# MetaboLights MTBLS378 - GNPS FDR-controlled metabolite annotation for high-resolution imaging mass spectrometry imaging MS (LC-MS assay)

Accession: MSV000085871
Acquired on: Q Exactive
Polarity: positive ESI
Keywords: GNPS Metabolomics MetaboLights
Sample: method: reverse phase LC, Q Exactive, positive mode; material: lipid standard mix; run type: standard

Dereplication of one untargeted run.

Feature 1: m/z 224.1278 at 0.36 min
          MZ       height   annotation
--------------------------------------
     58.0660            7 C3H8N+ loss of C9H10O3
     60.0816            6 C3H10N+ loss of C9H8O3
     79.0549            2 C6H7+ loss of C6H11NO3
     85.1156            1
     93.0704           14 C7H9+ loss of C5H9NO3
    121.0646           13 C8H9O+ loss of C4H9NO2
    128.9536            1
    165.0547           31 C9H9O3+ loss of C3H9N
    224.1280          100 C12H18NO3+ (precursor)
What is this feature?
Ion formula C12H18NO3+; adduct and structure open.

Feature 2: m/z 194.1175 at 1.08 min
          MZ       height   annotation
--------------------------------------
     58.0661           11 C3H8N+ loss of C8H8O2
     73.0208            4
     73.0241            3
    135.0443           38 C8H7O2+ loss of C3H9N
    194.1177          100 C11H16NO2+ (precursor)
Annotation?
C11H16NO2+; most likely C11H15NO2 as [M+H]+. No structure assigned.
Possible structures for C11H15NO2 [M+H]+ (probability): 1,3-Benzodioxolylbutanamine, CCC(N)Cc1ccc2c(c1)OCO2: 13% | CNC(C)Cc1cccc(C(=O)O)c1 (in silico): 7% | 3-[[ethyl(methyl)amino]methyl]benzoic acid, CCN(C)Cc1cccc(C(=O)O)c1: 5% | other: 75%

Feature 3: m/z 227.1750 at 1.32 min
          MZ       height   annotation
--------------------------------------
     61.0292            2
     67.0551            3
     69.0455          100 C3H5N2+ loss of C9H18O2
     71.0499            3
     83.0863            2
     95.0609            3
    109.1016            6 C8H13+ loss of C4H10N2O2
    195.1492           14 C11H19N2O+ loss of CH4O
    209.1652            2
    227.1754          100 C12H23N2O2+ (precursor)
Best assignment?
Ion formula C12H23N2O2+; adduct and structure open.
